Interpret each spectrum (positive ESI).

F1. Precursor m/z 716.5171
- 57.069 | 25 (C4H9+)
- 69.071 | 16
- 81.069 | 42 (C6H9+)
- 83.084 | 24 (C6H11+)
- 95.084 | 32 (C7H11+)
- 97.101 | 31 (C7H13+)
- 107.084 | 18 (C8H11+)
- 109.100 | 24 (C8H13+)
- 135.115 | 29 (C10H15+)
- 137.131 | 22 (C10H17+)
- 149.131 | 16 (C11H17+)
- 237.218 | 16 (C16H29O+)
- 575.500 | 100 (C37H67O4+)
- 576.500 | 30
Assignment: phosphatidylethanolamine; PE 34:2; C39H74NO8P; [M+H]+. RT = 37.0 min

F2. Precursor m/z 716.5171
- 237.218 | 5 (C16H29O+)
- 280.258 | 2
- 575.499 | 100 (C37H67O4+)
- 575.599 | 2
- 576.502 | 55
- 577.508 | 13
- 578.505 | 2
- 716.510 | 3 (precursor)
Assignment: [M+H]+ of PE 34:2, C39H74NO8P (rule-based lipid annotation). Sum composition; the individual chains are not resolved. RT = 37.0 min

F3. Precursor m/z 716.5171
- 69.069 | 48 (C5H9+)
- 71.086 | 14 (C5H11+)
- 83.085 | 26 (C6H11+)
- 95.084 | 34 (C7H11+)
- 97.100 | 16 (C7H13+)
- 109.100 | 48 (C8H13+)
- 111.114 | 21
- 121.100 | 18 (C9H13+)
- 135.115 | 30 (C10H15+)
- 149.133 | 14
- 265.249 | 23 (C18H33O+)
- 311.255 | 24 (C19H35O3+)
- 575.499 | 100 (C37H67O4+)
- 576.499 | 41
Assignment: Level 3: PE 34:2 | C39H74NO8P | [M+H]+. Only the total of carbons and double bonds is known. RT = 37.0 min

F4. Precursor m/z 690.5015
- 57.069 | 58 (C4H9+)
- 67.054 | 29 (C5H7+)
- 69.069 | 37 (C5H9+)
- 71.085 | 25 (C5H11+)
- 81.069 | 98 (C6H9+)
- 95.085 | 64 (C7H11+)
- 97.100 | 64 (C7H13+)
- 109.099 | 49 (C8H13+)
- 121.100 | 40 (C9H13+)
- 123.114 | 40
- 237.220 | 47 (C16H29O+)
- 239.235 | 38 (C16H31O+)
- 549.481 | 100 (C35H65O4+)
- 551.494 | 30
Assignment: phosphatidylethanolamine; PE 32:1; C37H72NO8P; [M+H]+. RT = 37.1 min

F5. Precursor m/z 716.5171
- 69.069 | 49 (C5H9+)
- 81.068 | 31
- 83.084 | 26 (C6H11+)
- 93.070 | 20 (C7H9+)
- 95.084 | 60 (C7H11+)
- 97.061 | 13
- 97.100 | 14 (C7H13+)
- 109.100 | 38 (C8H13+)
- 121.099 | 19
- 135.115 | 19 (C10H15+)
- 237.219 | 25 (C16H29O+)
- 247.239 | 13 (C18H31+)
- 575.499 | 100 (C37H67O4+)
- 576.500 | 32
Assignment: phosphatidylethanolamine; PE 34:2; C39H74NO8P; [M+H]+. Only the total of carbons and double bonds is known. RT = 37.1 min

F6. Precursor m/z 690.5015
- 71.085 | 58 (C5H11+)
- 81.069 | 66 (C6H9+)
- 83.084 | 79 (C6H11+)
- 85.101 | 28 (C6H13+)
- 93.070 | 31 (C7H9+)
- 95.083 | 28
- 107.083 | 28
- 109.100 | 41 (C8H13+)
- 111.116 | 30 (C8H15+)
- 219.208 | 30 (C16H27+)
- 237.218 | 36 (C16H29O+)
- 549.485 | 100 (C35H65O4+)
- 550.491 | 77 (C31H69NO4P+)
- 551.492 | 33
Assignment: Lipid: PE 32:1 (C37H72NO8P, [M+H]+). RT = 37.1 min

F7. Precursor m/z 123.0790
- 51.022 | 68 (C4H3+ loss of C4H8O)
- 51.052 | 5
- 53.036 | 33
- 65.037 | 100 (C5H5+ loss of C3H6O)
- 65.073 | 3
- 65.091 | 2
- 77.038 | 34 (C6H5+ loss of C2H6O)
- 78.032 | 34
- 78.070 | 3
- 79.053 | 33 (C6H7+ loss of C2H4O)
- 80.048 | 67
- 80.085 | 3
- 92.048 | 21
Assignment: Likely formula C8H10O ([M+H]+, ion C8H11O+). Estimated probability 0.94. RT = 37.1 min

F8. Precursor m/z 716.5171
- 97.098 | 2
- 121.100 | 5 (C9H13+)
- 575.499 | 100 (C37H67O4+)
- 575.601 | 2
- 575.635 | 2
- 576.503 | 72 (C37H68O4+•)
- 576.984 | 2
- 577.507 | 11
- 578.508 | 5
- 716.520 | 2 (precursor)
Assignment: Lipid: PE 34:2 (C39H74NO8P, [M+H]+). RT = 37.2 min

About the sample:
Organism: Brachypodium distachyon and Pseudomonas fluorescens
Instrument: 6520 Quadrupole Time-of-Flight LC/MS
Run details: strain: Bd21 and SBW25; material: plant growth solution
Study: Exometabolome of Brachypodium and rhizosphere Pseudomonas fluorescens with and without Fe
